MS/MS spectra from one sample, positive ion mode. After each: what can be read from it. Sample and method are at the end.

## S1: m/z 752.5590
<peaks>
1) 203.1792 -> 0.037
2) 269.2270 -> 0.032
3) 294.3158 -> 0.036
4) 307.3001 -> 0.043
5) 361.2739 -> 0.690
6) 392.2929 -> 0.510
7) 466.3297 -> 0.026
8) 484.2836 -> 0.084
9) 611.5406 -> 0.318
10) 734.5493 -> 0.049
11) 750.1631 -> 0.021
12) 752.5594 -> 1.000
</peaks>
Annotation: Lipid PE O-38:5 (C43H78NO7P, [M+H]+); chains and positions are not fixed. Confidence 0.99. RT 7.3 min.
Peak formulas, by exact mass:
  203.1792: C15H23+
  269.2270: C20H29+
  294.3158: C20H40N+
  307.3001: C21H39O+
  361.2739: C23H37O3+
  484.2836: C25H43NO6P+
  611.5406: C41H71O3+
  734.5493: C43H77NO6P+
  752.5594: precursor

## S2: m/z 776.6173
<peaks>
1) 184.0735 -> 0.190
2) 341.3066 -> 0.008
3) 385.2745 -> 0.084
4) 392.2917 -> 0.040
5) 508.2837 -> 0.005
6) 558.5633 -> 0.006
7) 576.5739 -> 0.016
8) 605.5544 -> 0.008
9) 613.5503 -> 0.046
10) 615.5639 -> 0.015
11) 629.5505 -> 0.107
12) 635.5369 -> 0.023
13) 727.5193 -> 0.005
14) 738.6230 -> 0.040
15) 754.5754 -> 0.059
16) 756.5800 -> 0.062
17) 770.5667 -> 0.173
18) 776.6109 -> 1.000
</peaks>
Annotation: phosphatidylcholine; PC 35:0; C43H86NO8P; [M+H]+. RT 7.3 min.
Peak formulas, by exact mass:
  184.0735: C5H15NO4P+
  341.3066: C21H41O3+
  392.2917: C20H43NO4P+
  576.5739: C38H74NO2+
  629.5505: C41H73O4+
  635.5369: C36H76O6P+
  776.6109: precursor

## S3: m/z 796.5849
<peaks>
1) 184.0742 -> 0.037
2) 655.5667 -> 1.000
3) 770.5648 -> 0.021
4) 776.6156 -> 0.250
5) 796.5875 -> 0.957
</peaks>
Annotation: Fragments are those of a phosphatidylethanolamine. Mass fits PE 40:4, C45H82NO8P, as [M+H]+. RT 7.3 min.
Peak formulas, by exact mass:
  655.5667: C43H75O4+
  796.5875: precursor

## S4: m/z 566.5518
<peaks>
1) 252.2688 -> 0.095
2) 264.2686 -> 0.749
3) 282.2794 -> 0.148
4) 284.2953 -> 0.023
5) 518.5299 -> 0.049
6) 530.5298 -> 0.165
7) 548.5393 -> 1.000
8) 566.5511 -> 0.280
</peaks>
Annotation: Level 3: Cer 18:1;O2/18:0 | C36H71NO3 | [M+H]+. Double-bond positions are not determined. RT 7.4 min.
Peak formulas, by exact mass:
  252.2688: C17H34N+
  264.2686: C18H34N+
  282.2794: C18H36NO+
  518.5299: C35H68NO+
  530.5298: C36H68NO+
  548.5393: C36H70NO2+
  566.5511: precursor

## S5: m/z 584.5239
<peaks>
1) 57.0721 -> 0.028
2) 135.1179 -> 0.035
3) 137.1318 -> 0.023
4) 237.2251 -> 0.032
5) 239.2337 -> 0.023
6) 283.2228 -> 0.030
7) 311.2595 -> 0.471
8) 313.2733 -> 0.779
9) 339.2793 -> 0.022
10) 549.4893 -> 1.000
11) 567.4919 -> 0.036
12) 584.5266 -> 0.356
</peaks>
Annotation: Head-group and chain ions give diacylglycerol: DG 16:0_16:1, C35H66O5, [M+NH4]+. RT 7.4 min.
Peak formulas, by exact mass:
  311.2595: C19H35O3+
  313.2733: C19H37O3+
  549.4893: C35H65O4+
  584.5266: precursor

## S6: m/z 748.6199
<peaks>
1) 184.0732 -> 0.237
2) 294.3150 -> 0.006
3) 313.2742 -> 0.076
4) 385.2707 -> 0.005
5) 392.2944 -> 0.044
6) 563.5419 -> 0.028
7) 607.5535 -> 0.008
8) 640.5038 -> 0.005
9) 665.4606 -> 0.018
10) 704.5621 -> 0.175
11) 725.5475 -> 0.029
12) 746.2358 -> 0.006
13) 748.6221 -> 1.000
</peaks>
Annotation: Lipid: PC O-34:0 (C42H86NO7P, [M+H]+). Sum composition; the individual chains are not resolved. RT 7.5 min.
Peak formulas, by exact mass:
  184.0732: C5H15NO4P+
  313.2742: C19H37O3+
  563.5419: C37H71O3+
  704.5621: C39H79NO7P+
  748.6221: precursor

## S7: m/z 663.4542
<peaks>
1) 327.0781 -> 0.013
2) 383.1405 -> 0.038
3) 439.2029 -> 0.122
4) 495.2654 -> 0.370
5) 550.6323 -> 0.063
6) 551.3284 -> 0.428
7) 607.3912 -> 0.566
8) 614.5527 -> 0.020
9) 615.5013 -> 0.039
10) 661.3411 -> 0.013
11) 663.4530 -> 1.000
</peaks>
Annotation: Level 2: Tris(2,4-di-tert-butylphenyl)phosphate | C42H63O4P | [M+H]+ | O(c1ccc(C(C)(C)C)cc1C(C)(C)C)P(=O)(Oc1ccc(C(C)(C)C)cc1C(C)(C)C)Oc1ccc(C(C)(C)C)cc1C(C)(C)C. RT 7.6 min.
Peak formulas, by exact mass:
  383.1405: C22H24O4P+
  439.2029: C26H32O4P+
  495.2654: C30H40O4P+
  551.3284: C34H48O4P+
  607.3912: C38H56O4P+
  663.4530: precursor

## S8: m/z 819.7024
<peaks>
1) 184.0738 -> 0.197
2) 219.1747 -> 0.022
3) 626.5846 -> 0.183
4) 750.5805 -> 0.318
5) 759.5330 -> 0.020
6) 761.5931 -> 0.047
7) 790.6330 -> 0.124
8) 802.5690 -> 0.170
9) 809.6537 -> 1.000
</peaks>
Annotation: No confident match or formula. RT 7.6 min.

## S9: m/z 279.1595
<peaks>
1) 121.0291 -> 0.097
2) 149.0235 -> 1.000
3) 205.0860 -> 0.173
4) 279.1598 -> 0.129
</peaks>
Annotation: C16H23O4+; most likely C16H22O4 as [M+H]+. No structure assigned. Confidence 0.97. RT 7.7 min.
Peak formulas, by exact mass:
  121.0291: C7H5O2+
  149.0235: C8H5O3+
  205.0860: C12H13O3+
  279.1598: precursor
Structure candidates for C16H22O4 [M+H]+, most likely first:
  Octyl hydrogen phthalate, CCCCCCCCOC(=O)c1ccccc1C(=O)O, p=45%
  Dibutyl phthalate, CCCCOC(=O)c1ccccc1C(=O)OCCCC, p=9%
  Diisobutyl phthalate, CC(C)COC(=O)c1ccccc1C(=O)OCC(C)C, p=4%
  Butyl isobutyl phthalate, CCCCOC(=O)c1ccccc1C(=O)OCC(C)C, p=3%
  none of these, p=39%

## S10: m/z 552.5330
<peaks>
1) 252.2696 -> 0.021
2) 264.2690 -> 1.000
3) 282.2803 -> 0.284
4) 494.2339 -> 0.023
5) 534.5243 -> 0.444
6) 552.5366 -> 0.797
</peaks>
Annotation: Level 3: Cer 18:1;O2/17:0 | C35H69NO3 | [M+H]+. RT 7.7 min.
Peak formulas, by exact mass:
  264.2690: C18H34N+
  282.2803: C18H36NO+
  534.5243: C35H68NO2+
  552.5366: precursor

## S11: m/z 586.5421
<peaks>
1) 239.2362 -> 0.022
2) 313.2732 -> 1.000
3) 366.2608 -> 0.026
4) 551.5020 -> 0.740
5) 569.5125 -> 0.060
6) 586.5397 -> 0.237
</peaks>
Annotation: Head-group and chain ions give diacylglycerol: DG 16:0_16:0, C35H68O5, [M+NH4]+. Branching and the place of the chain on the backbone are not determined. RT 7.8 min.
Peak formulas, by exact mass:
  313.2732: C19H37O3+
  551.5020: C35H67O4+
  569.5125: C35H69O5+
  586.5397: precursor

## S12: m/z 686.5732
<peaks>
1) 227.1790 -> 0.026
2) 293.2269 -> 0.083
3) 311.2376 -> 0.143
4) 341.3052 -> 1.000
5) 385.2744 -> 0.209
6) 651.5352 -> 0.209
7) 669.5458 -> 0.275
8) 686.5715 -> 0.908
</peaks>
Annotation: DG 18:0_22:6, C43H72O5, [M+NH4]+; diacylglycerol by its class-specific fragments. RT 7.9 min.
Peak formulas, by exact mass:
  293.2269: C22H29+
  311.2376: C22H31O+
  341.3052: C21H41O3+
  385.2744: C25H37O3+
  651.5352: C43H71O4+
  669.5458: C43H73O5+
  686.5715: precursor

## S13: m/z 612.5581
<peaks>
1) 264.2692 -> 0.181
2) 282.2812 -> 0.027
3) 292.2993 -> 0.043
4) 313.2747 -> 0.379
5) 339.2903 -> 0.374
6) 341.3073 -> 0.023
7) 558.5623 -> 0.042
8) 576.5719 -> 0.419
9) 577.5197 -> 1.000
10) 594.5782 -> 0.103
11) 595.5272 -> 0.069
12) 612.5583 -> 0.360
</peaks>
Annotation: Level 3: DG 16:0_18:1 | C37H70O5 | [M+NH4]+. RT 8.0 min.
Peak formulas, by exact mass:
  264.2692: C18H34N+
  292.2993: C20H38N+
  313.2747: C19H37O3+
  339.2903: C21H39O3+
  577.5197: C37H69O4+
  595.5272: C37H71O5+
  612.5583: precursor

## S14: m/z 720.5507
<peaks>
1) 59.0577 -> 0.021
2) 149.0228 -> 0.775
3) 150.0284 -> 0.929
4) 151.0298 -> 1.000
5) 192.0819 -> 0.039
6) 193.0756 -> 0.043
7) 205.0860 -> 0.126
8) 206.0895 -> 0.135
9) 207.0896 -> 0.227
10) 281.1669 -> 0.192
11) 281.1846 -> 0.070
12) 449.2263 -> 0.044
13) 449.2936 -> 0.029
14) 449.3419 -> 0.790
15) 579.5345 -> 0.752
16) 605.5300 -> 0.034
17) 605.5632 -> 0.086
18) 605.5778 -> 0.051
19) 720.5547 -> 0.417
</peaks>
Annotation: PE 34:0, C39H78NO8P, [M+H]+; phosphatidylethanolamine by its class-specific fragments. RT 8.2 min.
Peak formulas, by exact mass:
  149.0228: C8H5O3+
  205.0860: C12H13O3+
  449.3419: C24H50O5P+
  579.5345: C37H71O4+
  605.5632: C36H78O4P+
  720.5547: precursor

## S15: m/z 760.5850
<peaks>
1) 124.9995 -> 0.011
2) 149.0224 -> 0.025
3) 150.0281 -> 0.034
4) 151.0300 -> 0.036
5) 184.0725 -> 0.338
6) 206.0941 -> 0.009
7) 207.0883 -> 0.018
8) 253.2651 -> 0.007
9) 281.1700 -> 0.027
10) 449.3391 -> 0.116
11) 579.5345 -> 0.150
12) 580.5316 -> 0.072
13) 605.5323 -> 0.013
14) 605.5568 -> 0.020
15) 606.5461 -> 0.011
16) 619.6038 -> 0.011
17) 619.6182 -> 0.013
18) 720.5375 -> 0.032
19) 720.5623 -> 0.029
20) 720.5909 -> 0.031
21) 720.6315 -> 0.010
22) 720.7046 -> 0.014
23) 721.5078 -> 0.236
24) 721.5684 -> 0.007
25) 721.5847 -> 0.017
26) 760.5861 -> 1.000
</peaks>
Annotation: [M+H]+ of PC 34:1, C42H82NO8P (rule-based lipid annotation). Sum composition; the individual chains are not resolved. RT 8.2 min.
Peak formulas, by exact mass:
  149.0224: C8H5O3+
  184.0725: C5H15NO4P+
  449.3391: C24H50O5P+
  579.5345: C37H71O4+
  580.5316: C36H70NO4+
  760.5861: precursor

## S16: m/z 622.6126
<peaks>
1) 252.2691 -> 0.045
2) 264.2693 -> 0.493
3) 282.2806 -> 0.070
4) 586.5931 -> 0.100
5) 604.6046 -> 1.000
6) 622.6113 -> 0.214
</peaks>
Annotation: Lipid: Cer 18:1;O2/22:0 (C40H79NO3, [M+H]+). RT 8.4 min.
Peak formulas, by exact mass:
  252.2691: C17H34N+
  264.2693: C18H34N+
  282.2806: C18H36NO+
  586.5931: C40H76NO+
  604.6046: C40H78NO2+
  622.6113: precursor

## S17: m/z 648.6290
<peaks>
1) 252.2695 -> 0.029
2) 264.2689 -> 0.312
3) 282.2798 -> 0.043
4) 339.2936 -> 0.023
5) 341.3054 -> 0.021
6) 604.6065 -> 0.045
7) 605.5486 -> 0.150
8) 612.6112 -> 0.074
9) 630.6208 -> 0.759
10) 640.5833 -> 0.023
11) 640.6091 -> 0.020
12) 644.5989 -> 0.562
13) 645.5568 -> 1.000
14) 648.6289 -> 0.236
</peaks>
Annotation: Lipid: Cer 18:1;O2/24:1 (C42H81NO3, [M+H]+). RT 8.4 min.
Peak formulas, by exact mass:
  264.2689: C18H34N+
  282.2798: C18H36NO+
  604.6065: C40H78NO2+
  612.6112: C42H78NO+
  630.6208: C42H80NO2+
  648.6289: precursor

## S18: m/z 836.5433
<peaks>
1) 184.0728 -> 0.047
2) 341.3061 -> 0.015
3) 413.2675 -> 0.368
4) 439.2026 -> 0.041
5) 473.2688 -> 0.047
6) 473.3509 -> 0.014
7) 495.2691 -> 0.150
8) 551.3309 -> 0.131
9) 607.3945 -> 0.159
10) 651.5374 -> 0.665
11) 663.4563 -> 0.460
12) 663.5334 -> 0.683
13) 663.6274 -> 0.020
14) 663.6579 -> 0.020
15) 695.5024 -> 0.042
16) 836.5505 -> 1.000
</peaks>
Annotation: Lipid: PS 40:6 (C46H78NO10P, [M+H]+). RT 8.8 min.
Peak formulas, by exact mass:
  439.2026: C26H32O4P+
  473.2688: C24H42O7P+
  495.2691: C23H44O9P+
  551.3309: C27H52O9P+
  607.3945: C31H60O9P+
  663.4563: C35H68O9P+
  695.5024: C40H72O7P+
  836.5505: precursor

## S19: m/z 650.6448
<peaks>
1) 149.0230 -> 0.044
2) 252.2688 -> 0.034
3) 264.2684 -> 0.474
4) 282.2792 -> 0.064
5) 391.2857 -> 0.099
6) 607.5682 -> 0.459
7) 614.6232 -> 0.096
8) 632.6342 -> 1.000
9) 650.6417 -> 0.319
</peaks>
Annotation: [M+H]+ of Cer 18:1;O2/24:0, C42H83NO3 (rule-based lipid annotation). RT 8.9 min.
Peak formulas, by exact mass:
  264.2684: C18H34N+
  282.2792: C18H36NO+
  614.6232: C42H80NO+
  632.6342: C42H82NO2+
  650.6417: precursor

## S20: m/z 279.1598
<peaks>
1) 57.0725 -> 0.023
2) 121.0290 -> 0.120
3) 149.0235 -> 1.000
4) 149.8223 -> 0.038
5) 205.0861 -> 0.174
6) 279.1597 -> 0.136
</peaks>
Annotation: C16H23O4+; most likely C16H22O4 as [M+H]+. No structure assigned. Likely class: Benzene and substituted derivatives. Confidence 0.96. RT 8.9 min.
Peak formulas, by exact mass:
  121.0290: C7H5O2+
  149.0235: C8H5O3+
  205.0861: C12H13O3+
  279.1597: precursor
Structure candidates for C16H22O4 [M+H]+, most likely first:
  Octyl hydrogen phthalate, CCCCCCCCOC(=O)c1ccccc1C(=O)O, p=42%
  Dibutyl phthalate, CCCCOC(=O)c1ccccc1C(=O)OCCCC, p=11%
  Diisobutyl phthalate, CC(C)COC(=O)c1ccccc1C(=O)OCC(C)C, p=3%
  MEHP, CCCCC(CC)COC(=O)c1ccccc1C(=O)O, p=3%
  Butyl isobutyl phthalate, CCCCOC(=O)c1ccccc1C(=O)OCC(C)C, p=3%
  none of these, p=38%

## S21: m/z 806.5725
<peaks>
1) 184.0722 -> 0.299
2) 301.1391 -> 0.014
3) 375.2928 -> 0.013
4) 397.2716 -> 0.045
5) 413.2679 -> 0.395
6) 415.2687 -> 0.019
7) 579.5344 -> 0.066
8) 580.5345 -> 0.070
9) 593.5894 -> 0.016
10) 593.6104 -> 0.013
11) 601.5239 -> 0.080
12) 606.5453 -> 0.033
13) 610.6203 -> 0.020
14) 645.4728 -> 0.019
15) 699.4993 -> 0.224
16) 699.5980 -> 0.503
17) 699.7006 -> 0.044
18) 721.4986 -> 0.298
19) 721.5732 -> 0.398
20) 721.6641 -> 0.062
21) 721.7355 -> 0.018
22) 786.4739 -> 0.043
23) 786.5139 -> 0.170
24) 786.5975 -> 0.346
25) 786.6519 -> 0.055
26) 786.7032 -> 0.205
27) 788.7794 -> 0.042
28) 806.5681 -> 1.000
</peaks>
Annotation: PC 38:6, C46H80NO8P, [M+H]+; phosphatidylcholine by its class-specific fragments. RT 9.0 min.
Peak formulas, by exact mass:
  184.0722: C5H15NO4P+
  579.5344: C37H71O4+
  606.5453: C38H72NO4+
  699.4993: C39H72O8P+
  699.5980: C45H79O5+
  721.4986: C45H70O5P+
  806.5681: precursor

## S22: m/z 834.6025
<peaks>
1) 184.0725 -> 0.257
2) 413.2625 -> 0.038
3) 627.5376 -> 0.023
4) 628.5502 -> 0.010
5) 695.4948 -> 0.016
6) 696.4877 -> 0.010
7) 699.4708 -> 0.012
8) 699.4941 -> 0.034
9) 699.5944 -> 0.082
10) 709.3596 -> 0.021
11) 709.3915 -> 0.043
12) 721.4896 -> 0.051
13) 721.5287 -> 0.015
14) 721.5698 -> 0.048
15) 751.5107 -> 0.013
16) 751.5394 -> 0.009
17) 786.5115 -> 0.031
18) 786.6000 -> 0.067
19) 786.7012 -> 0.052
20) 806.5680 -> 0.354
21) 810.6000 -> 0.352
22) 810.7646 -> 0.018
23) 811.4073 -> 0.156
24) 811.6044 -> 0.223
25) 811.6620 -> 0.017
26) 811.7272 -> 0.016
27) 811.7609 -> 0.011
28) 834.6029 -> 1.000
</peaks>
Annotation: Lipid: PC 40:6 (C48H84NO8P, [M+H]+). Sum composition; the individual chains are not resolved. RT 9.0 min.
Peak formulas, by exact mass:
  184.0725: C5H15NO4P+
  627.5376: C41H71O4+
  699.4941: C39H72O8P+
  699.5944: C45H79O5+
  806.5680: C46H81NO8P+
  834.6029: precursor

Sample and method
Source: Mus musculus
Material: retinal tissue
Time: 1 year old
Genotype: wild type
Study: Metabolomics Workbench ST000682 - GNPS - Retinal tissue knockout to study efflux of cholesterol (AGCA1/G1 double KO - TY and LysM cre) - part II
Repository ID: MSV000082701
